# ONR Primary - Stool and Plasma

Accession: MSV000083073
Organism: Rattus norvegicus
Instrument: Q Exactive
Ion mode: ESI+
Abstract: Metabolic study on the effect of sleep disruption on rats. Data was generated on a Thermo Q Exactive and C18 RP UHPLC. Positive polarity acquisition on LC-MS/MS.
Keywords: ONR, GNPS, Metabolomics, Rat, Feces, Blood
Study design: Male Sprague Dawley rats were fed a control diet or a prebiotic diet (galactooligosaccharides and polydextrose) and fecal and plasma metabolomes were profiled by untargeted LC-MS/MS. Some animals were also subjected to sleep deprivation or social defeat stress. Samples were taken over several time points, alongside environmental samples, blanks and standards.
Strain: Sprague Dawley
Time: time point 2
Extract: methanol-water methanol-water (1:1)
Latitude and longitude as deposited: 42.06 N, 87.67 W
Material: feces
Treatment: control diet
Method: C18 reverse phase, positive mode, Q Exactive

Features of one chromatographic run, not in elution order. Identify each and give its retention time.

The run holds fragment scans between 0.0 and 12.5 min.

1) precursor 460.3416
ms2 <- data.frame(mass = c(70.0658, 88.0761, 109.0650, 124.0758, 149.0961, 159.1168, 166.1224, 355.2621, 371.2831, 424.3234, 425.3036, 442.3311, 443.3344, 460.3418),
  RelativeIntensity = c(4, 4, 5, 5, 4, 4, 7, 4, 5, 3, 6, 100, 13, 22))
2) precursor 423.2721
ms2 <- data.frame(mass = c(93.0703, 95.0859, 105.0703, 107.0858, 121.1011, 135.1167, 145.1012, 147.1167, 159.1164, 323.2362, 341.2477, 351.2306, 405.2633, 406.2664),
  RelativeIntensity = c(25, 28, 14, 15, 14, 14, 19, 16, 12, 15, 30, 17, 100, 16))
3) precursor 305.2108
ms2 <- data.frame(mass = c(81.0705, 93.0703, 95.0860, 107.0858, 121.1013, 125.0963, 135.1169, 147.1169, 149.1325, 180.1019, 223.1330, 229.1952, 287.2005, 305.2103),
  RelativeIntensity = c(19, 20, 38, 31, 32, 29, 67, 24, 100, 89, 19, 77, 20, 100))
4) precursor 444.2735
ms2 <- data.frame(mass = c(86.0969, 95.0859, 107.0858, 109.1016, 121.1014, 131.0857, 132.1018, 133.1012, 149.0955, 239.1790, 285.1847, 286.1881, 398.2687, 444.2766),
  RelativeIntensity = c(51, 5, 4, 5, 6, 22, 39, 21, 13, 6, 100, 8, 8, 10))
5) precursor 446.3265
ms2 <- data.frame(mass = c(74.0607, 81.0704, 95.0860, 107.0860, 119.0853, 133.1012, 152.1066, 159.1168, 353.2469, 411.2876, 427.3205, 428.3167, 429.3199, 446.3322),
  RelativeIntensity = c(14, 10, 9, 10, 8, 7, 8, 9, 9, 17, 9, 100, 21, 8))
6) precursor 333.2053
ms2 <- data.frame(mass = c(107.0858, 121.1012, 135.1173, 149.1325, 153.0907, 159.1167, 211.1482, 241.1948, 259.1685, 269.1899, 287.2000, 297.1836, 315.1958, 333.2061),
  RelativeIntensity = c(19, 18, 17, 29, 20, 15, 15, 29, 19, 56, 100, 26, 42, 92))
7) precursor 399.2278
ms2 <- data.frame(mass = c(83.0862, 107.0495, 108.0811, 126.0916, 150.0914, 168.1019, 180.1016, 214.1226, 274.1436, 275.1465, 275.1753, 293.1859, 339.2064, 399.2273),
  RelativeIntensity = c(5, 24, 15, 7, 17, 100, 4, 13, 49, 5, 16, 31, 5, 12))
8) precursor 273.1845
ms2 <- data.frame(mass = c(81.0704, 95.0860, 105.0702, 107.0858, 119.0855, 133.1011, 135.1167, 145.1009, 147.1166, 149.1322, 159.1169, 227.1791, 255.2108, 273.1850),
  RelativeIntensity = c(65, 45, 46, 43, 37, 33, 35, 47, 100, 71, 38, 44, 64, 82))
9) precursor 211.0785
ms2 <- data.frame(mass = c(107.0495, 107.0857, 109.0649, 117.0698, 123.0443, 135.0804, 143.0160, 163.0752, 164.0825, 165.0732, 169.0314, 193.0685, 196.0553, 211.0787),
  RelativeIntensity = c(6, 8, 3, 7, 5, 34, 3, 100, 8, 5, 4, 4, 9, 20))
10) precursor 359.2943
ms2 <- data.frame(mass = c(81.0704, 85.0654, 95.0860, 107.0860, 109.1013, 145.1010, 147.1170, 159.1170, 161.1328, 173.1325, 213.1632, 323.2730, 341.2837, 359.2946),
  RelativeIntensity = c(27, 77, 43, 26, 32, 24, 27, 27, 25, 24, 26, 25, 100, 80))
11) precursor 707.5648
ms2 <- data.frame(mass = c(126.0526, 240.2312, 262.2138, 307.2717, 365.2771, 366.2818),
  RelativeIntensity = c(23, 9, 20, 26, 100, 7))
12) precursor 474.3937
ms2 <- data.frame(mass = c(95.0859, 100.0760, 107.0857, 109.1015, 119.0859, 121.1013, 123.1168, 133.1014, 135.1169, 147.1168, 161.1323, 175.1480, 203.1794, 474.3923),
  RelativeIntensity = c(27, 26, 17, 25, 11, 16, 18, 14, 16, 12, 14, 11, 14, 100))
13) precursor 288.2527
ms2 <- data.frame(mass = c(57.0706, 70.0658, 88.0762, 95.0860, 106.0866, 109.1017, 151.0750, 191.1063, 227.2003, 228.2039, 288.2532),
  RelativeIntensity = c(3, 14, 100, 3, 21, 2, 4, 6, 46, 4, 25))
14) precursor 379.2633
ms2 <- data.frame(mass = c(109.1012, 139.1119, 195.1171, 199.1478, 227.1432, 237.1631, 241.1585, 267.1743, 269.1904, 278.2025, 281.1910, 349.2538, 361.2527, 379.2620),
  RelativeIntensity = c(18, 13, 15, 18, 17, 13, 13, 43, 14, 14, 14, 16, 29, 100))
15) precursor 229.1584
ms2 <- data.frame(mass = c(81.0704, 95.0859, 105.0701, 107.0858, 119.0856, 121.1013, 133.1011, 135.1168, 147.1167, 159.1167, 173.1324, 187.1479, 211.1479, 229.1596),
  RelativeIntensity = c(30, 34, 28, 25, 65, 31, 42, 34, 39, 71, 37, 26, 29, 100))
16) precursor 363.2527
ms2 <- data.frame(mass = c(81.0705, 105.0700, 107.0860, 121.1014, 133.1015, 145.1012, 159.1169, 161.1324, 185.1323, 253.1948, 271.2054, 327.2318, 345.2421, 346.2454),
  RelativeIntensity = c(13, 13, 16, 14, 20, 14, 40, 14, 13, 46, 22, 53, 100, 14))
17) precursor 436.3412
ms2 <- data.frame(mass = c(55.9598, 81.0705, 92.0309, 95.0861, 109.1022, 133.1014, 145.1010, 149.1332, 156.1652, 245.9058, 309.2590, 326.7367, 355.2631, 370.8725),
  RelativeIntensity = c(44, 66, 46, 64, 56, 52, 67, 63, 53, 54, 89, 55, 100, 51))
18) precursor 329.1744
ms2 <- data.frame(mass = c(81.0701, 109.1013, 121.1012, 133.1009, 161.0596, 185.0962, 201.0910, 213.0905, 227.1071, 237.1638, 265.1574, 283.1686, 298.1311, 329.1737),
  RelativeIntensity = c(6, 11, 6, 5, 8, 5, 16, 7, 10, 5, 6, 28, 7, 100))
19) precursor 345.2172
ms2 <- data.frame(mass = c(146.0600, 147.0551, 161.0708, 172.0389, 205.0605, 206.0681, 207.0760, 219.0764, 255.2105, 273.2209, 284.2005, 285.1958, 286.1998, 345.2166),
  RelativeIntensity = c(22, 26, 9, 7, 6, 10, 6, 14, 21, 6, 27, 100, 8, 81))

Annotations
1 (460.3416): Ion formula C28H46NO4+; adduct and structure open. RT = 5.57 min.
Peak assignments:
460.3418 C28H46NO4+ (precursor)
442.3311 C28H44NO3+ loss of H2O
166.1224 C10H16NO+
124.0758 C7H10NO+
109.0650 C7H9O+
88.0761 C4H10NO+
2 (423.2721): C24H39O6+; most likely C24H38O6 as [M+H]+. No structure assigned. RT = 4.84 min.
Peak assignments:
405.2633 C24H37O5+ loss of H2O
341.2477 C23H33O2+ loss of CH6O4
323.2362 C23H31O+
159.1164 C12H15+
147.1167 C11H15+
145.1012 C11H13+
135.1167 C10H15+
121.1011 C9H13+
107.0858 C8H11+
105.0703 C8H9+
95.0859 C7H11+
93.0703 C7H9+
3 (305.2108): Ion formula C19H29O3+; adduct and structure open. RT = 4.62 min.
Peak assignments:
305.2103 C19H29O3+ (precursor)
287.2005 C19H27O2+ loss of H2O
229.1952 C17H25+ loss of C2H4O3
223.1330 C13H19O3+ loss of C6H10
149.1325 C11H17+
147.1169 C11H15+
135.1169 C10H15+
125.0963 C8H13O+
121.1013 C9H13+
107.0858 C8H11+
95.0860 C7H11+
93.0703 C7H9+
81.0705 C6H9+
4 (444.2735): C26H38NO5+; most likely C26H37NO5 as [M+H]+. No structure assigned. Likely class: Prenol lipids. RT = 5.43 min.
Chance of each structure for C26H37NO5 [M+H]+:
CCC(C)C(NC(=O)C(C)c1ccc2c(c1)CCC1C(C)(C(=O)O)CCCC21C)C(=O)O (in silico), p=10%
something else, p=90%
Peak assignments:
444.2766 C26H38NO5+ (precursor)
398.2687 C25H36NO3+ loss of CH2O2
285.1847 C19H25O2+
239.1790 C18H23+
149.0955 C10H13O+
133.1012 C10H13+
132.1018 C6H14NO2+
131.0857 C10H11+
121.1014 C9H13+
109.1016 C8H13+
95.0859 C7H11+
86.0969 C5H12N+
5 (446.3265): Ion formula C27H44NO4+; adduct and structure open. RT = 5.39 min.
Peak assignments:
446.3322 C27H44NO4+ (precursor)
428.3167 C27H42NO3+ loss of H2O
353.2469 C24H33O2+ loss of C3H11NO2
159.1168 C12H15+
152.1066 C9H14NO+
133.1012 C10H13+
119.0853 C9H11+
107.0860 C8H11+
95.0860 C7H11+
81.0704 C6H9+
74.0607 C3H8NO+
6 (333.2053): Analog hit: Steviol | C=C1CC23CCC4C(C)(C(=O)O)CCCC4(C)C2CCC1(O)C3 | [M+H]+ | delta +13.9793 | +O -H2. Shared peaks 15, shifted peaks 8. Likely C20H28O4, observed as [M+H]+. The formula is firmer than the structure. RT = 5.45 min.
Peak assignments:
333.2061 C20H29O4+ (precursor)
315.1958 C20H27O3+ loss of H2O
287.2000 C19H27O2+ loss of CH2O2
269.1899 C19H25O+ loss of CH2O2 + H2O
241.1948 C18H25+ loss of C2H4O4
159.1167 C12H15+
153.0907 C9H13O2+
149.1325 C11H17+
135.1173 C10H15+
121.1012 C9H13+
107.0858 C8H11+
7 (399.2278): C23H31N2O4+; most likely C23H30N2O4 as [M+H]+. No structure assigned. RT = 4.58 min.
Peak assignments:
399.2273 C23H31N2O4+ (precursor)
339.2064 C21H27N2O2+ loss of C2H4O2
293.1859 C16H25N2O3+
275.1753 C16H23N2O2+
274.1436 C16H20NO3+
214.1226 C14H16NO+
180.1016 C10H14NO2+
168.1019 C9H14NO2+
150.0914 C9H12NO+
126.0916 C7H12NO+
108.0811 C7H10N+
107.0495 C7H7O+
83.0862 C6H11+
8 (273.1845): Tentative composition C18H25O2+. RT = 4.85 min.
Peak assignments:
273.1850 C18H25O2+ (precursor)
227.1791 C17H23+ loss of CH2O2
159.1169 C12H15+
149.1322 C11H17+
147.1166 C11H15+
145.1009 C11H13+
135.1167 C10H15+
133.1011 C10H13+
119.0855 C9H11+
107.0858 C8H11+
105.0702 C8H9+
95.0860 C7H11+
81.0704 C6H9+
9 (211.0785): Ion formula C11H15O2S+; adduct and structure open. RT = 5.58 min.
Peak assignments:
211.0787 C11H15O2S+ (precursor)
193.0685 C11H13OS+ loss of H2O
169.0314 C8H9O2S+ loss of C3H6
165.0732 C10H13S+ loss of CH2O2
163.0752 C10H11O2+ loss of CH4S
135.0804 C9H11O+ loss of C2H4OS
123.0443 C7H7O2+ loss of C4H8S
117.0698 C9H9+ loss of C2H6O2S
107.0857 C8H11+
107.0495 C7H7O+
10 (359.2943): Ion formula C24H39O2+; adduct and structure open. Likely class: Steroids and steroid derivatives. RT = 5.54 min.
Chance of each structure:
CC(CCCO)C1CCC2=C3CCC4CC(O)CCC4(C)C3CC(O)C21C as [M+H-H2O]+, p=17%
5beta-Cholane-3alpha,7alpha,12alpha,24-tetrol, CC(CCCO)C1CCC2C3C(O)CC4CC(O)CCC4(C)C3CC(O)C12C as [M+H-2H2O]+, p=7%
something else, p=76%
Peak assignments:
359.2946 C24H39O2+ (precursor)
341.2837 C24H37O+ loss of H2O
323.2730 C24H35+ loss of 2 H2O
213.1632 C16H21+
173.1325 C13H17+
161.1328 C12H17+
159.1170 C12H15+
147.1170 C11H15+
145.1010 C11H13+
109.1013 C8H13+
107.0860 C8H11+
95.0860 C7H11+
85.0654 C5H9O+
81.0704 C6H9+
11 (707.5648): Ion formula C38H76N4NaO6+; adduct and structure open. Likely class: Carboxylic acids and derivatives. RT = 4.93 min.
Peak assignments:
262.2138 C15H29NNaO+
126.0526 C4H9NNaO2+
12 (474.3937): Ion formula C30H52NO3+; adduct and structure open. RT = 4.79 min.
Peak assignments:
474.3923 C30H52NO3+ (precursor)
203.1794 C15H23+
175.1480 C13H19+
161.1323 C12H17+
147.1168 C11H15+
135.1169 C10H15+
133.1014 C10H13+
123.1168 C9H15+
121.1013 C9H13+
119.0859 C9H11+
109.1015 C8H13+
107.0857 C8H11+
95.0859 C7H11+
13 (288.2527): Putatively Lauryl diethanolamide (C16H33NO3, [M+H]+): CCCCCCCCCCCC(=O)N(CCO)CCO Branching and double-bond position are not determined by this spectrum. (Fatty Acyls). RT = 5.22 min.
Peak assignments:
288.2532 C16H34NO3+ (precursor)
227.2003 C14H27O2+ loss of C2H7NO
109.1017 C8H13+
106.0866 C4H12NO2+
95.0860 C7H11+
88.0762 C4H10NO+
70.0658 C4H8N+
57.0706 C4H9+
14 (379.2633): Level 4: C26H35O2+. RT = 4.62 min.
Peak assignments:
379.2620 C26H35O2+ (precursor)
361.2527 C26H33O+ loss of H2O
349.2538 C25H33O+ loss of CH2O
281.1910 C20H25O+ loss of C6H10O
278.2025 C21H26+•
269.1904 C19H25O+
267.1743 C19H23O+
241.1585 C17H21O+
237.1631 C18H21+
227.1432 C16H19O+
199.1478 C15H19+
195.1171 C15H15+
139.1119 C9H15O+
109.1012 C8H13+
15 (229.1584): Level 3: related to the [M+H-H2O]+ ion of Sclareolide, CC1(C)CCCC2(C)C1CCC1(C)OC(=O)CC12, with -H4 (-4.0313 Da). (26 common, 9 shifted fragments) That gives C16H21O+. The scaffold is a hypothesis. RT = 5.10 min.
Peak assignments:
229.1596 C16H21O+ (precursor)
211.1479 C16H19+ loss of H2O
187.1479 C14H19+ loss of C2H2O
173.1324 C13H17+ loss of C3H4O
159.1167 C12H15+ loss of C4H6O
147.1167 C11H15+ loss of C5H6O
135.1168 C10H15+ loss of C6H6O
133.1011 C10H13+ loss of C6H8O
121.1013 C9H13+
119.0856 C9H11+
107.0858 C8H11+
105.0701 C8H9+
95.0859 C7H11+
81.0704 C6H9+
16 (363.2527): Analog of Digitoxigenin (CC12CCC(O)CC1CCC1C2CCC2(C)C(C3=CC(=O)OC3)CCC12O); mass difference -12.0000, -C. 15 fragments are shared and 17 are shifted. That gives C22H34O4 ([M+H]+). Treat the relationship as a lead only. RT = 4.55 min.
Peak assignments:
345.2421 C22H33O3+ loss of H2O
327.2318 C22H31O2+ loss of 2 H2O
185.1323 C14H17+
161.1324 C12H17+
159.1169 C12H15+
145.1012 C11H13+
133.1015 C10H13+
121.1014 C9H13+
107.0860 C8H11+
105.0700 C8H9+
81.0705 C6H9+
17 (436.3412): Ion formula C26H46NO4+; adduct and structure open. Likely class: Steroids and steroid derivatives. RT = 5.42 min.
Chance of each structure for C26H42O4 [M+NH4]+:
Maxacalcitol, C=C1C(=CC=C2CCCC3(C)C2CCC3C(C)OCCC(C)(C)O)CC(O)CC1O, p=33%
something else, p=67%
Peak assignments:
355.2631 C24H35O2+ loss of C2H11NO2
309.2590 C23H33+
149.1332 C11H17+
145.1010 C11H13+
133.1014 C10H13+
109.1022 C8H13+
95.0861 C7H11+
81.0705 C6H9+
18 (329.1744): Ion formula C20H25O4+; adduct and structure open. RT = 4.98 min.
Peak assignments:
329.1737 C20H25O4+ (precursor)
283.1686 C19H23O2+ loss of CH2O2
237.1638 C18H21+ loss of C2H4O4
227.1071 C15H15O2+
213.0905 C14H13O2+
201.0910 C13H13O2+
185.0962 C13H13O+
161.0596 C10H9O2+
133.1009 C10H13+
121.1012 C9H13+
109.1013 C8H13+
81.0701 C6H9+
19 (345.2172): C20H29N2O3+; most likely C20H28N2O3 as [M+H]+. No structure assigned. RT = 5.08 min.
Peak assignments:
345.2166 C20H29N2O3+ (precursor)
285.1958 C18H25N2O+ loss of C2H4O2
284.2005 C19H26NO+ loss of CH3NO2
273.2209 C19H29O+ loss of CN2O2
255.2105 C19H27+ loss of CH2N2O3
219.0764 C11H11N2O3+
207.0760 C10H11N2O3+
206.0681 C10H10N2O3+•
205.0605 C10H9N2O3+
172.0389 C10H6NO2+
161.0708 C9H9N2O+
147.0551 C8H7N2O+
146.0600 C9H8NO+
